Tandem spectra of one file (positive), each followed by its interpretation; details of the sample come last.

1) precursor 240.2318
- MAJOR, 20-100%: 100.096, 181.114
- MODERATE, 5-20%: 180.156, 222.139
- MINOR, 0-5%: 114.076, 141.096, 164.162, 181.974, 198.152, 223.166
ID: No annotation. Elutes at 5331 s.

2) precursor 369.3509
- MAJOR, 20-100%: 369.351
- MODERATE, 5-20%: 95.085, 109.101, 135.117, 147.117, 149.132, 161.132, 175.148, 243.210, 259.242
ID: Ion formula C27H45+; adduct and structure open. Class: Steroids and steroid derivatives. Elutes at 4416 s.
Peaks:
- 95.085 = C7H11+
- 109.101 = C8H13+
- 135.117 = C10H15+
- 147.117 = C11H15+
- 149.132 = C11H17+
- 161.132 = C12H17+
- 175.148 = C13H19+
- 243.210 = C18H27+
- 259.242 = C19H31+
- 369.351 = precursor

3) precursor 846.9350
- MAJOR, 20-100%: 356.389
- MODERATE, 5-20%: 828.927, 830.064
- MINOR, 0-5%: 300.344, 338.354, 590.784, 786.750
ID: No confident match or formula. Elutes at 4686 s.

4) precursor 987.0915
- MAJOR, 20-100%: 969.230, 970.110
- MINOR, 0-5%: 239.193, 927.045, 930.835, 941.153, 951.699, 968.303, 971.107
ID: Unassigned. Elutes at 4581 s.

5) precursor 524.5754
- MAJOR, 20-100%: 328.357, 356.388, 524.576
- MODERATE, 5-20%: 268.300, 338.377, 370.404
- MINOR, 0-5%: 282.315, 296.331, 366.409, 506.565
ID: Ion formula C35H74NO+; adduct and structure open. Class: Organonitrogen compounds. Elutes at 4334 s.
Peaks:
- 268.300 = C18H38N+
- 282.315 = C19H40N+
- 296.331 = C20H42N+
- 328.357 = C21H46NO+
- 338.377 = C23H48N+
- 356.388 = C23H50NO+
- 370.404 = C24H52NO+
- 506.565 = C35H72N+ (loss of H2O)
- 524.576 = precursor

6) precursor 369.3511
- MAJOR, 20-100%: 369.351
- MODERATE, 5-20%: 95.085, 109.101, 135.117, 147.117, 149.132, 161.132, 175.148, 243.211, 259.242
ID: Ion formula C27H45+; adduct and structure open. Class: Steroids and steroid derivatives. Elutes at 4481 s.
Peaks:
- 95.085 = C7H11+
- 109.101 = C8H13+
- 135.117 = C10H15+
- 147.117 = C11H15+
- 149.132 = C11H17+
- 161.132 = C12H17+
- 175.148 = C13H19+
- 243.211 = C18H27+
- 259.242 = C19H31+
- 369.351 = precursor

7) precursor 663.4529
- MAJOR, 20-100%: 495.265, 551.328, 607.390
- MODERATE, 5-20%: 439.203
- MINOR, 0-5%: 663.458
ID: Level 2: Tris(2,4-di-tert-butylphenyl)phosphate | C42H63O4P | [M+H]+ | CC(C)(C)c1ccc(OP(=O)(Oc2ccc(C(C)(C)C)cc2C(C)(C)C)Oc2ccc(C(C)(C)C)cc2C(C)(C)C)c(C(C)(C)C)c1. Belongs to Organic acids and derivatives > Organic phosphoric acids and derivatives. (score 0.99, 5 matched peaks). Elutes at 5192 s.
Peaks:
- 439.203 = C26H32O4P+
- 495.265 = C30H40O4P+
- 551.328 = C34H48O4P+
- 607.390 = C38H56O4P+ (loss of C4H8)
- 663.458 = precursor

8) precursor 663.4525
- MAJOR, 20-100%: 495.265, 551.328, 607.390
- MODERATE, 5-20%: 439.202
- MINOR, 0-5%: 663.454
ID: Tris(2,4-di-tert-butylphenyl)phosphate, C42H63O4P, [M+H]+, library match (level 2). SMILES CC(C)(C)c1ccc(OP(=O)(Oc2ccc(C(C)(C)C)cc2C(C)(C)C)Oc2ccc(C(C)(C)C)cc2C(C)(C)C)c(C(C)(C)C)c1. Class: Organic acids and derivatives / Organic phosphoric acids and derivatives. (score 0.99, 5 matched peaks). Elutes at 5060 s.
Peaks:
- 439.202 = C26H32O4P+
- 495.265 = C30H40O4P+
- 551.328 = C34H48O4P+
- 607.390 = C38H56O4P+ (loss of C4H8)
- 663.454 = precursor

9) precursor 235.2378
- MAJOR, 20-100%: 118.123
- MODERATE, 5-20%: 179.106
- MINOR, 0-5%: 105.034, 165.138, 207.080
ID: Ion formula C12H31N2O2+; adduct and structure open. Elutes at 4882 s.
Peaks:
- 118.123 = C6H16NO+

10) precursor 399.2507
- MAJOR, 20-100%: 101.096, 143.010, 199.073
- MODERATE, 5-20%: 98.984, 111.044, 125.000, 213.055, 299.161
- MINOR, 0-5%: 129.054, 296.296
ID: Level 3: C18H39O7P | [M+H]+ | Tri(butoxyethyl)phosphate or isomer | CCCCOCCOP(=O)(OCCOCCCC)OCCOCCCC. Compound class: Organic acids and derivatives > Organic phosphoric acids and derivatives. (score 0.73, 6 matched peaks). Elutes at 5354 s.
Peaks:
- 98.984 = H4O4P+
- 101.096 = C6H13O+
- 125.000 = C2H6O4P+
- 143.010 = C2H8O5P+
- 199.073 = C6H16O5P+
- 299.161 = C12H28O6P+

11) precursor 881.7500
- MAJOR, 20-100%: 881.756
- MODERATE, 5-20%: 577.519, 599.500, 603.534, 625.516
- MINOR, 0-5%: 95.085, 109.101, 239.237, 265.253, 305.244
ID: Likely formula C55H102O6 ([M+Na]+, ion C55H102NaO6+). Class: Glycerolipids. Elutes at 4266 s.
Peaks:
- 95.085 = C7H11+
- 109.101 = C8H13+
- 265.253 = C18H33O+
- 305.244 = C18H34NaO2+
- 625.516 = C39H70NaO4+
- 881.756 = precursor

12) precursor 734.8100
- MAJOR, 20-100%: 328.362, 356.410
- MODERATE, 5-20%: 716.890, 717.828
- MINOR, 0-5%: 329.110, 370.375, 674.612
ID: No annotation. Elutes at 4558 s.

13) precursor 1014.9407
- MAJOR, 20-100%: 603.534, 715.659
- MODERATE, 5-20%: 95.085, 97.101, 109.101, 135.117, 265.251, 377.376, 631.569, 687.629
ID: Level 3: TG 62:3 | C65H120O6 | [M+NH4]+. Elutes at 4408 s.
Peaks:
- 95.085 = C7H11+
- 97.101 = C7H13+
- 109.101 = C8H13+
- 135.117 = C10H15+
- 265.251 = C18H33O+
- 377.376 = C26H49O+
- 603.534 = C39H71O4+
- 687.629 = C45H83O4+
- 715.659 = C47H87O4+

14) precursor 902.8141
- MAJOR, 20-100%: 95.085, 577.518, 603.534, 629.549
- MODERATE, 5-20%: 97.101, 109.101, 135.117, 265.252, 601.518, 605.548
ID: [M+NH4]+ of TG 54:3, C57H104O6 (rule-based lipid annotation). Elutes at 4290 s.
Peaks:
- 95.085 = C7H11+
- 97.101 = C7H13+
- 109.101 = C8H13+
- 135.117 = C10H15+
- 265.252 = C18H33O+
- 577.518 = C37H69O4+
- 601.518 = C39H69O4+
- 603.534 = C39H71O4+
- 605.548 = C39H73O4+
- 629.549 = C41H73O4+

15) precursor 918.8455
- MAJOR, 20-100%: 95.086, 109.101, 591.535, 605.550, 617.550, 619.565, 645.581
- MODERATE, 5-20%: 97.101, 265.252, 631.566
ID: Level 3: TG 55:2 | C58H108O6 | [M+NH4]+. Elutes at 4326 s.
Peaks:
- 95.086 = C7H11+
- 97.101 = C7H13+
- 109.101 = C8H13+
- 265.252 = C18H33O+
- 591.535 = C38H71O4+
- 605.550 = C39H73O4+
- 617.550 = C40H73O4+
- 619.565 = C40H75O4+
- 631.566 = C41H75O4+
- 645.581 = C42H77O4+

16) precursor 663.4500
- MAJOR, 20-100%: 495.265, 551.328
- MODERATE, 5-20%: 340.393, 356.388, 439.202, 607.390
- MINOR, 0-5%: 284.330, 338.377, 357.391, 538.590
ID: Putatively Tris(2,4-di-tert-butylphenyl)phosphate (C42H63O4P, [M+H]+): CC(C)(C)c1ccc(OP(=O)(Oc2ccc(C(C)(C)C)cc2C(C)(C)C)Oc2ccc(C(C)(C)C)cc2C(C)(C)C)c(C(C)(C)C)c1. Class: Organic phosphoric acids and derivatives. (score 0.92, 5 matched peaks). Elutes at 4549 s.
Peaks:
- 439.202 = C26H32O4P+
- 495.265 = C30H40O4P+
- 551.328 = C34H48O4P+
- 607.390 = C38H56O4P+ (loss of C4H8)

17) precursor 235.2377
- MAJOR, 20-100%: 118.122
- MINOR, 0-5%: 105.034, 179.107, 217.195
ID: Ion formula C12H31N2O2+; adduct and structure open. Elutes at 5140 s.
Peaks:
- 118.122 = C6H16NO+

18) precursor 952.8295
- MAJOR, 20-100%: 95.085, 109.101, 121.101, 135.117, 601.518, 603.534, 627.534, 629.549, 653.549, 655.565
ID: Lipid: TG 58:6 (C61H106O6, [M+NH4]+). Elutes at 4254 s.
Peaks:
- 95.085 = C7H11+
- 109.101 = C8H13+
- 121.101 = C9H13+
- 135.117 = C10H15+
- 601.518 = C39H69O4+
- 603.534 = C39H71O4+
- 627.534 = C41H71O4+
- 629.549 = C41H73O4+
- 653.549 = C43H73O4+
- 655.565 = C43H75O4+

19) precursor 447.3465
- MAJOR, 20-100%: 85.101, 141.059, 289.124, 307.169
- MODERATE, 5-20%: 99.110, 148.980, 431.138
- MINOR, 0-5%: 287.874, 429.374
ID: Not annotated. Elutes at 5190 s.

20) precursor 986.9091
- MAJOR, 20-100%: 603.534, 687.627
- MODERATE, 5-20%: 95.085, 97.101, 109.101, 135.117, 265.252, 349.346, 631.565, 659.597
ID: Lipid: TG 60:3 (C63H116O6, [M+NH4]+). Elutes at 4372 s.
Peaks:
- 95.085 = C7H11+
- 97.101 = C7H13+
- 109.101 = C8H13+
- 135.117 = C10H15+
- 265.252 = C18H33O+
- 349.346 = C24H45O+
- 603.534 = C39H71O4+
- 631.565 = C41H75O4+
- 659.597 = C43H79O4+
- 687.627 = C45H83O4+

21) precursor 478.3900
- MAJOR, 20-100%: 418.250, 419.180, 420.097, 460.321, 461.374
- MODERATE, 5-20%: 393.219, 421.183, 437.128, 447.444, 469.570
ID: No confident match or formula. Elutes at 4952 s.

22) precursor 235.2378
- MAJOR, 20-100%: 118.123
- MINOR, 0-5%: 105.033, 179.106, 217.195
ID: Ion formula C12H31N2O2+; adduct and structure open. Elutes at 5340 s.
Peaks:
- 118.123 = C6H16NO+

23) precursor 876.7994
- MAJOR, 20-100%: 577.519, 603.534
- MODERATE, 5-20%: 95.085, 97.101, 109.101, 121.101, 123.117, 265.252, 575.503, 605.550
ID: [M+NH4]+ of TG 52:2, C55H102O6 (rule-based lipid annotation). Only the total of carbons and double bonds is known. Elutes at 4282 s.
Peaks:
- 95.085 = C7H11+
- 97.101 = C7H13+
- 109.101 = C8H13+
- 121.101 = C9H13+
- 123.117 = C9H15+
- 265.252 = C18H33O+
- 575.503 = C37H67O4+
- 577.519 = C37H69O4+
- 603.534 = C39H71O4+
- 605.550 = C39H73O4+

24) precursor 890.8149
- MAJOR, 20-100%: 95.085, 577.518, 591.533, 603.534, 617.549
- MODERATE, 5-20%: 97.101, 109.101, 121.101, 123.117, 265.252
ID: Lipid: TG 53:2 (C56H104O6, [M+NH4]+). Elutes at 4283 s.
Peaks:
- 95.085 = C7H11+
- 97.101 = C7H13+
- 109.101 = C8H13+
- 121.101 = C9H13+
- 123.117 = C9H15+
- 265.252 = C18H33O+
- 577.518 = C37H69O4+
- 591.533 = C38H71O4+
- 603.534 = C39H71O4+
- 617.549 = C40H73O4+

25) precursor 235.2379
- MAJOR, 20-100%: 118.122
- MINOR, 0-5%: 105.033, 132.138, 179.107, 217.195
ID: Ion formula C12H31N2O2+; adduct and structure open. Elutes at 4945 s.
Peaks:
- 118.122 = C6H16NO+

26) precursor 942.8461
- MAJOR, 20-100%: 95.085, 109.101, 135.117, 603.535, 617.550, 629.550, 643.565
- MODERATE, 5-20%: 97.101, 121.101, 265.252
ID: [M+NH4]+ of TG 57:4, C60H108O6 (rule-based lipid annotation). Only the total of carbons and double bonds is known. Elutes at 4302 s.
Peaks:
- 95.085 = C7H11+
- 97.101 = C7H13+
- 109.101 = C8H13+
- 121.101 = C9H13+
- 135.117 = C10H15+
- 265.252 = C18H33O+
- 603.535 = C39H71O4+
- 617.550 = C40H73O4+
- 629.550 = C41H73O4+
- 643.565 = C42H75O4+

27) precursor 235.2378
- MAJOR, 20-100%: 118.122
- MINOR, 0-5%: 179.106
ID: Ion formula C12H31N2O2+; adduct and structure open. Elutes at 5009 s.
Peaks:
- 118.122 = C6H16NO+

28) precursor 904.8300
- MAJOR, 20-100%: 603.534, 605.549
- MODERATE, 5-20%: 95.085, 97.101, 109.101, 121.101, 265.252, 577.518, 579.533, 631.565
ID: Lipid: TG 54:2 (C57H106O6, [M+NH4]+). Elutes at 4322 s.
Peaks:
- 95.085 = C7H11+
- 97.101 = C7H13+
- 109.101 = C8H13+
- 121.101 = C9H13+
- 265.252 = C18H33O+
- 577.518 = C37H69O4+
- 579.533 = C37H71O4+
- 603.534 = C39H71O4+
- 605.549 = C39H73O4+
- 631.565 = C41H75O4+

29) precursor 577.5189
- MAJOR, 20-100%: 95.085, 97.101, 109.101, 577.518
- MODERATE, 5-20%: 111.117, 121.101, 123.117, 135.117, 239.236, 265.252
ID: Ion formula C37H69O4+; adduct and structure open. Class: Glycerolipids. Elutes at 4317 s.
Peaks:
- 95.085 = C7H11+
- 97.101 = C7H13+
- 109.101 = C8H13+
- 111.117 = C8H15+
- 121.101 = C9H13+
- 123.117 = C9H15+
- 135.117 = C10H15+
- 239.236 = C16H31O+
- 265.252 = C18H33O+
- 577.518 = precursor

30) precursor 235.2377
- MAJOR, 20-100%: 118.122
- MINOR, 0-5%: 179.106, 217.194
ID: Ion formula C12H31N2O2+; adduct and structure open. Elutes at 4815 s.
Peaks:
- 118.122 = C6H16NO+

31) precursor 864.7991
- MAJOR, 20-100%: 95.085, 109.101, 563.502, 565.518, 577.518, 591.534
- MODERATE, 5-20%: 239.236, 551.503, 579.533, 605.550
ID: Lipid: TG 51:1 (C54H102O6, [M+NH4]+). Elutes at 4290 s.
Peaks:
- 95.085 = C7H11+
- 109.101 = C8H13+
- 239.236 = C16H31O+
- 551.503 = C35H67O4+
- 563.502 = C36H67O4+
- 565.518 = C36H69O4+
- 577.518 = C37H69O4+
- 579.533 = C37H71O4+
- 591.534 = C38H71O4+
- 605.550 = C39H73O4+

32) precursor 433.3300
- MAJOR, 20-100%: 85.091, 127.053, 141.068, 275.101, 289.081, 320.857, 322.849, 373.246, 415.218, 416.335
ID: Unassigned. Elutes at 4975 s.

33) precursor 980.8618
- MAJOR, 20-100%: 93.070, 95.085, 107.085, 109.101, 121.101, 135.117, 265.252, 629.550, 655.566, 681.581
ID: [M+NH4]+ of TG 60:6, C63H110O6 (rule-based lipid annotation). Sum composition; the individual chains are not resolved. Elutes at 4294 s.
Peaks:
- 93.070 = C7H9+
- 95.085 = C7H11+
- 107.085 = C8H11+
- 109.101 = C8H13+
- 121.101 = C9H13+
- 135.117 = C10H15+
- 265.252 = C18H33O+
- 629.550 = C41H73O4+
- 655.566 = C43H75O4+
- 681.581 = C45H77O4+

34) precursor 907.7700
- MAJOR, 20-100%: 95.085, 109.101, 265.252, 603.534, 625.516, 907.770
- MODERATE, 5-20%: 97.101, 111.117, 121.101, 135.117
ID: Level 3: C57H104O6 | [M+Na]+ | TG 54:3 or isomer. Belongs to triacylglycerol. Elutes at 4267 s.
Peaks:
- 95.085 = C7H11+
- 97.101 = C7H13+
- 109.101 = C8H13+
- 111.117 = C8H15+
- 121.101 = C9H13+
- 135.117 = C10H15+
- 265.252 = C18H33O+
- 907.770 = precursor

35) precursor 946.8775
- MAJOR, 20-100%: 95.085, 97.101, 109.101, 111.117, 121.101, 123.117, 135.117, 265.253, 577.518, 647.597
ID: triacylglycerol; TG 57:2; C60H112O6; [M+NH4]+. Elutes at 4365 s.
Peaks:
- 95.085 = C7H11+
- 97.101 = C7H13+
- 109.101 = C8H13+
- 111.117 = C8H15+
- 121.101 = C9H13+
- 123.117 = C9H15+
- 135.117 = C10H15+
- 265.253 = C18H33O+
- 577.518 = C37H69O4+
- 647.597 = C42H79O4+

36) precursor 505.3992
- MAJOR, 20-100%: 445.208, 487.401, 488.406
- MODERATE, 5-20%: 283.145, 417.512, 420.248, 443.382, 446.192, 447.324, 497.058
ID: No confident match or formula. Elutes at 4930 s.

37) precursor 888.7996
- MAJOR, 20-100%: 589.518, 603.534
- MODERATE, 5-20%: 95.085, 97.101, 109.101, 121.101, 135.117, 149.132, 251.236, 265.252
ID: triacylglycerol; TG 53:3; C56H102O6; [M+NH4]+. Elutes at 4250 s.
Peaks:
- 95.085 = C7H11+
- 97.101 = C7H13+
- 109.101 = C8H13+
- 121.101 = C9H13+
- 135.117 = C10H15+
- 149.132 = C11H17+
- 251.236 = C17H31O+
- 265.252 = C18H33O+
- 589.518 = C38H69O4+
- 603.534 = C39H71O4+

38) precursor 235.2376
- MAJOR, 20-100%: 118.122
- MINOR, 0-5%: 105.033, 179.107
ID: Ion formula C12H31N2O2+; adduct and structure open. Elutes at 5206 s.
Peaks:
- 118.122 = C6H16NO+

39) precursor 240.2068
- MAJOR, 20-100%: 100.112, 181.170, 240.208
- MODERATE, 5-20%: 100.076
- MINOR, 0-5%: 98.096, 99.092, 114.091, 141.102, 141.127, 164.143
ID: Best formula C13H25N3O as [M+H]+; not identified further. Elutes at 5132 s.
Peaks:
- 100.076 = C5H10NO+
- 100.112 = C6H14N+
- 164.143 = C11H18N+ (loss of C2H8N2O)
- 181.170 = C11H21N2+ (loss of C2H5NO)
- 240.208 = precursor

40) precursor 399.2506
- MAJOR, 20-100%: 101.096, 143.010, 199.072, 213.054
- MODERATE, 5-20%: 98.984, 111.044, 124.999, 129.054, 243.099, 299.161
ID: Tentative: Tri(butoxyethyl)phosphate (C18H39O7P, [M+H]+), C(C)CCOCCOP(=O)(OCCOCCCC)OCCOCCCC, or a close isomer. Compound class: Organic phosphoric acids and derivatives. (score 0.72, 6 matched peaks). Elutes at 5287 s.
Peaks:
- 98.984 = H4O4P+
- 101.096 = C6H13O+
- 124.999 = C2H6O4P+
- 143.010 = C2H8O5P+
- 199.072 = C6H16O5P+
- 243.099 = C8H20O6P+
- 299.161 = C12H28O6P+

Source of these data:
Species: Homo sapiens
MS platform: LTQ Orbitrap Velos
Study design: Lipidomics of primary human airway epithelial cells infected with recombinant icMERS-CoV or mock-treated, sampled over a 0 to 48 h time course. The design compares infected with time-matched mock cells to define the host lipid response.
Preparation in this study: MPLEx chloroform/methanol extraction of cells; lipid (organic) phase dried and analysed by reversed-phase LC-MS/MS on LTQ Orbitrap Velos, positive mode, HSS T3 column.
Sample: material: primary human airway epithelial cells; time: 48 h; extract: MPLEx chloroform/methanol, lipid phase; treatment: mock infection; method: lipidomics, positive mode, LC-MS/MS, LTQ Orbitrap Velos
Title: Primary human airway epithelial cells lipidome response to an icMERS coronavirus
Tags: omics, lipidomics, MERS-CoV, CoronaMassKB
